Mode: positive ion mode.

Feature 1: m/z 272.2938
strong (>30%): 255.2669 [C17H35O+ (loss of NH3)]
medium (5-30%): 236.2899 227.2741 212.2416 197.1800
weak (<5%): 233.7851 231.1537 221.1919 215.2570 195.9394 193.1017 159.8847 99.9104
Interpretation: Composition C17H38NO+; not identified further. Estimated probability 0.92. RT = 4135 s

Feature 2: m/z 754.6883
strong (>30%): 537.4864 [C34H65O4+] 523.4703 [C33H63O4+] 509.4546 [C32H61O4+] 495.4395 [C31H59O4+] 481.4234 [C30H57O4+] 95.0853 [C7H11+]
medium (5-30%): 551.5015 [C35H67O4+] 467.4091 [C29H55O4+] 391.3196 [C25H43O3+] 239.2362 [C16H31O+] 225.2209 [C15H29O+] 211.2048 [C14H27O+] 137.1319 [C10H17+] 123.1165 [C9H15+] 111.1166 [C8H15+] 109.1009 [C8H13+] 97.1010 [C7H13+]
weak (<5%): 565.5181 453.3942 365.3033 285.2428 197.1895 [C13H25O+] 184.0721 183.1740 [C12H23O+] 169.1586 151.1476 146.9815 125.1320
Interpretation: Lipid: TG 43:0 (C46H88O6, [M+NH4]+). Only the total of carbons and double bonds is known. RT = 4160 s

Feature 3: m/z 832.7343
strong (>30%): 561.4861 [C36H65O4+] 547.4706 [C35H63O4+] 533.4545 [C34H61O4+]
medium (5-30%): 589.5165 [C38H69O4+] 587.5008 [C38H67O4+] 577.5170 [C37H69O4+] 575.5018 [C37H67O4+] 573.4868 [C37H65O4+] 535.4697 [C34H63O4+] 339.2882 [C21H39O3+] 311.2578 [C19H35O3+] 265.2515 [C18H33O+] 251.2360 [C17H31O+] 237.2208 [C16H29O+] 219.2100 [C16H27+] 184.0727 163.1475 [C12H19+] 149.1321 [C11H17+] 137.1321 [C10H17+] 135.1165 [C10H15+] 123.1166 [C9H15+] 121.1008 [C9H13+] 111.1165 [C8H15+] 109.1010 [C8H13+] 107.0851 [C8H11+] 97.1010 [C7H13+] 95.0854 [C7H11+]
weak (<5%): 601.5155 [C39H69O4+]
Interpretation: triacylglycerol; TG 49:3; C52H94O6; [M+NH4]+. RT = 4175 s

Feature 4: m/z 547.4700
strong (>30%): 547.4705 [C35H63O4+ precursor]
medium (5-30%): 237.2205 [C16H29O+] 219.2100 [C16H27+] 149.1320 [C11H17+] 135.1163 [C10H15+] 123.1165 [C9H15+] 121.1008 [C9H13+] 109.1009 [C8H13+] 97.1009 [C7H13+] 95.0853 [C7H11+]
weak (<5%): 311.2570 [C19H35O3+] 265.2518 [C18H33O+] 247.2413 [C18H31+] 211.2048 [C14H27O+] 209.1891 [C14H25O+] 191.1787 [C14H23+] 177.1631 [C13H21+] 163.1476 [C12H19+] 153.1267 [C10H17O+] 151.1476 [C11H19+] 139.1111 [C9H15O+] 137.1319 [C10H17+] 125.0959 [C8H13O+] 113.0959 [C7H13O+] 111.1166 [C8H15+] 111.0801 [C7H11O+] 107.0853 [C8H11+] 93.0697 [C7H9+]
Interpretation: Composition C35H63O4+; not identified further. Estimated probability 0.97. RT = 4199 s

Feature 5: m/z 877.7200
strong (>30%): 877.7228 [C55H98NaO6+ precursor]
medium (5-30%): 623.4988 [C39H68NaO4+] 601.5172 597.4841 595.4681 575.5016 573.4860
weak (<5%): 821.6923 621.4825 [C39H66NaO4+] 599.5005 569.4510 [C35H62NaO4+] 547.4707 303.2288 [C18H32NaO2+] 265.2527 [C18H33O+] 263.2376 237.2209 [C16H29O+] 219.2112 [C16H27+] 149.1318 [C11H17+] 137.1319 [C10H17+] 135.1167 [C10H15+] 123.1166 [C9H15+] 121.1010 [C9H13+] 109.1010 [C8H13+] 107.0853 [C8H11+] 97.1009 [C7H13+] 95.0854 [C7H11+]
Interpretation: Likely formula C55H98O6 ([M+Na]+, ion C55H98NaO6+). Estimated probability 0.97. RT = 4213 s

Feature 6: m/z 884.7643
strong (>30%): 884.7606 [C56H102NO6+ precursor] 618.6279 601.5094 575.5019 [C37H67O4+] 563.5015 [C36H67O4+] 184.0728 135.1163 [C10H15+] 121.1008 [C9H13+] 109.1009 [C8H13+] 97.1010 [C7H13+] 95.0853 [C7H11+]
medium (5-30%): 615.5324 [C40H71O4+] 611.4976 600.5048 599.5016 [C39H67O4+] 585.4831 561.4860 [C36H65O4+] 527.4724 339.2869 313.2721 [C19H37O3+] 265.2524 [C18H33O+] 149.1322 [C11H17+] 137.1323 [C10H17+] 131.0847 [C10H11+] 123.1166 [C9H15+] 107.0853 [C8H11+] 105.0695 [C8H9+] 93.0698 [C7H9+]
Interpretation: Lipid: TG 53:5 (C56H98O6, [M+NH4]+). RT = 4225 s

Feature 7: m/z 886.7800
strong (>30%): 615.5319 [C40H71O4+] 601.5171 [C39H69O4+] 589.5172 [C38H69O4+] 587.5020 [C38H67O4+] 121.1009 [C9H13+] 109.1008 [C8H13+] 95.0853 [C7H11+]
medium (5-30%): 575.5002 [C37H67O4+] 573.4893 561.4858 [C36H65O4+] 339.2894 [C21H39O3+] 265.2518 [C18H33O+] 263.2346 251.2361 [C17H31O+] 245.2254 [C18H29+] 237.2201 [C16H29O+] 233.2264 [C17H29+] 184.0728 163.1481 [C12H19+] 151.1476 [C11H19+] 149.1320 [C11H17+] 137.1319 [C10H17+] 135.1163 [C10H15+] 123.1164 [C9H15+] 111.1167 [C8H15+] 107.0853 [C8H11+] 97.1010 [C7H13+] 93.0697 [C7H9+]
Interpretation: [M+NH4]+ of TG 53:4, C56H100O6 (rule-based lipid annotation). RT = 4231 s

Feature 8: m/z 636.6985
strong (>30%): 636.7009 [C43H90NO+ precursor]
medium (5-30%): 356.3876 [C23H50NO+] 300.3252 [C19H42NO+] 296.3303 [C20H42N+]
weak (<5%): 618.6905 [C43H88N+ (loss of H2O)] 604.6384 352.3926 [C24H50N+] 338.3770 [C23H48N+] 328.3565 [C21H46NO+] 324.3613 [C22H46N+] 282.3148 [C19H40N+]
Interpretation: Ion formula probably C43H90NO+. Estimated probability 0.66. RT = 4233 s

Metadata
Organism or sample type: Homo sapiens
Mass spectrometer: LTQ Orbitrap Velos
Study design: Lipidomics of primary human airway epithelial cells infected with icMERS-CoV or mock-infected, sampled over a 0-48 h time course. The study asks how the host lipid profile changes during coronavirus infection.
Run details: material: primary human airway epithelial cells; method: lipidomics LC-MS/MS positive mode, HSS T3 column, LTQ Orbitrap Velos; treatment: icMERS-CoV infection; time: 36 h
Dataset: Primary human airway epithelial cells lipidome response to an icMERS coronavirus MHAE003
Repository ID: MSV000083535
